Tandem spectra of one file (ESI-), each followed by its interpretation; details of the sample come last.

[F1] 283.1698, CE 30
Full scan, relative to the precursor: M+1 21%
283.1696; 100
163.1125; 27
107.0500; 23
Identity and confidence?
Ion C19H23O2-, likely [M-H]- of C19H24O2; structure open. Class: Benzene and substituted derivatives. RT 6.0 min.
Assigned peaks: 283.1696 precursor | 163.1125 C11H15O- loss of C8H8O | 107.0500 C7H7O- loss of C12H16O
Ranked candidates for C19H24O2 [M-H]-: Cc1ccc(O)c(Cc2cc(C)cc(C(C)(C)C)c2O)c1 47% | something else 53%

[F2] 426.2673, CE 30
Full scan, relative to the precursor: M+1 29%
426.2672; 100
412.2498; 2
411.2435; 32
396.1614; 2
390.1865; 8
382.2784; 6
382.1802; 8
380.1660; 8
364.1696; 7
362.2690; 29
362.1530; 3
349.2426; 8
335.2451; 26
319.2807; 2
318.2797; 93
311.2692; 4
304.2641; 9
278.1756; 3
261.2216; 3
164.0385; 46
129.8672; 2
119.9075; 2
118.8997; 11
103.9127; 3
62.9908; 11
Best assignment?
Ion C23H40NO4S-, likely [M-H]- of C23H41NO4S; structure open. Class: Carboxylic acids and derivatives. RT 5.8 min.
Assigned peaks: 426.2672 precursor | 411.2435 C22H37NO4S-• | 382.2784 C22H40NO2S- loss of CO2 | 362.2690 C22H36NO3- loss of CH4OS | 335.2451 C20H33NO3-• | 318.2797 C21H36NO- loss of C2H4O3S | 304.2641 C20H34NO- loss of C3H6O3S | 164.0385 C5H10NO3S- | 62.9908 CH3OS-

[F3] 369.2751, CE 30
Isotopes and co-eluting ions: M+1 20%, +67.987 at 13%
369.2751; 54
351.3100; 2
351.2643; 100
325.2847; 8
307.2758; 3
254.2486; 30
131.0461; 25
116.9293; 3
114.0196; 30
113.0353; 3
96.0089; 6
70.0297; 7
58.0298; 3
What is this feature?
Composition C20H37N2O4-; not identified further. Class: Carboxylic acids and derivatives. RT 6.0 min.
Assigned peaks: 369.2751 precursor | 351.2643 C20H35N2O3- loss of H2O | 325.2847 C19H37N2O2- loss of CO2 | 254.2486 C16H32NO- loss of C4H5NO3 | 131.0461 C4H7N2O3- | 114.0196 C4H4NO3- | 96.0089 C4H2NO2- | 70.0297 C3H4NO-

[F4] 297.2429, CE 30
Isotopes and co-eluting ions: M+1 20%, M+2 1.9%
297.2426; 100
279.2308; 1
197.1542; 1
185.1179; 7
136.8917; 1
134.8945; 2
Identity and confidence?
Composition C18H33O3-; not identified further. Class: Fatty Acyls. RT 5.9 min.
Assigned peaks: 297.2426 precursor | 197.1542 C12H21O2- loss of C6H12O | 185.1179 C10H17O3- loss of C8H16

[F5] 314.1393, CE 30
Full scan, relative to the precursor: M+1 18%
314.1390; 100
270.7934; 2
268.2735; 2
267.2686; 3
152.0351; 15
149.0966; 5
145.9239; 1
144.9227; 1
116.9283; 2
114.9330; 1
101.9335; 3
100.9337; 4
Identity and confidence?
Ion C18H20NO4-, likely [M-H]- of C18H21NO4; structure open. RT 5.9 min.
Assigned peaks: 314.1390 precursor | 152.0351 C7H6NO3- loss of C11H14O | 149.0966 C10H13O- loss of C8H7NO3
Ranked candidates for C18H21NO4 [M-H]-: Cc1cc([N+](=O)[O-])cc(Cc2cc(C(C)(C)C)ccc2O)c1O (in silico) 12% | something else 88%

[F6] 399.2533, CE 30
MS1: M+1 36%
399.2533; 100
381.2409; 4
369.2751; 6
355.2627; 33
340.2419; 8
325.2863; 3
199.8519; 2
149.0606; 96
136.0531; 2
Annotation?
Ion C25H35O4-, likely [M-H]- of C25H36O4; structure open. RT 6.0 min.
Assigned peaks: 399.2533 precursor | 355.2627 C24H35O2- loss of CO2 | 149.0606 C9H9O2-

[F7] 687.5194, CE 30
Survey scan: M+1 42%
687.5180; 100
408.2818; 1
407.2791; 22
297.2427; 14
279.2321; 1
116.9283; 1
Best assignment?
Ion formula probably C42H71O7-. RT 6.0 min.
Assigned peaks: 687.5180 precursor | 407.2791 C24H39O5- | 297.2427 C18H33O3-

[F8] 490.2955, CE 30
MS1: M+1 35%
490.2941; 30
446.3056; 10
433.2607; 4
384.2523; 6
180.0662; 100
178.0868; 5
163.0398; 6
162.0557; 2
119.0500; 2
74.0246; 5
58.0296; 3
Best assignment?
Ion C31H40NO4-, likely [M-H]- of C31H41NO4; structure open. RT 6.0 min.
Assigned peaks: 490.2941 precursor | 446.3056 C30H40NO2- loss of CO2 | 180.0662 C9H10NO3- | 178.0868 C10H12NO2- | 163.0398 C9H7O3- | 74.0246 C2H4NO2-

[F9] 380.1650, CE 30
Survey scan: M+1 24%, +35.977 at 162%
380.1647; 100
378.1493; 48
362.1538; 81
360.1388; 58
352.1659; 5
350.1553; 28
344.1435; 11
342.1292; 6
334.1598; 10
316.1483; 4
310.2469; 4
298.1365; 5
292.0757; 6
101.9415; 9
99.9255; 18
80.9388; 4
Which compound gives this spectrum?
Level 4: C26H22NO2-. RT 5.8 min.
Assigned peaks: 380.1647 precursor | 362.1538 C26H20NO- loss of H2O | 350.1553 C25H20NO- loss of CH2O | 344.1435 C26H18N- loss of 2 H2O | 334.1598 C25H20N- loss of CH2O2

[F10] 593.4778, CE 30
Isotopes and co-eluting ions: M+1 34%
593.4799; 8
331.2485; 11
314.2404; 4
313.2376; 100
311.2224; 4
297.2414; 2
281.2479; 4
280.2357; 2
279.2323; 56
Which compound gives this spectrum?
Composition C36H65O6-; not identified further. Class: Fatty Acyls. RT 5.9 min.
Assigned peaks: 593.4799 precursor | 331.2485 C18H35O5- | 313.2376 C18H33O4- | 279.2323 C18H31O2-

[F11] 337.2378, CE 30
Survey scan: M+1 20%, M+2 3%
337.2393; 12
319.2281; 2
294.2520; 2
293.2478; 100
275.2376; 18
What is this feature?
Ion C20H33O4-, likely [M-H]- of C20H34O4; structure open. RT 5.9 min.
Assigned peaks: 337.2393 precursor | 293.2478 C19H33O2- loss of CO2 | 275.2376 C19H31O- loss of CH2O3

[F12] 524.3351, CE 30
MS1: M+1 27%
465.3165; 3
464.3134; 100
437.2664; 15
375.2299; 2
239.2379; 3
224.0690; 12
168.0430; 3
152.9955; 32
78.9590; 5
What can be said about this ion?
Composition C25H51NO8P-; not identified further. Class: Glycerophospholipids. RT 5.8 min.
Assigned peaks: 464.3134 C23H47NO6P- loss of C2H4O2 | 437.2664 C21H42O7P- loss of C4H9NO | 224.0690 C7H15NO5P- | 152.9955 C3H6O5P- | 78.9590 O3P-

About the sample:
Organism or sample type: Mus musculus
Acquired on: Thermo Orbitrap Exploris 120
Run details: dose: 0 mg/kg; strain: C57BL/6J; extract: 80% methanol-water; material: ileal contents; time: 8 weeks; treatment: saline control (gavage)
Title: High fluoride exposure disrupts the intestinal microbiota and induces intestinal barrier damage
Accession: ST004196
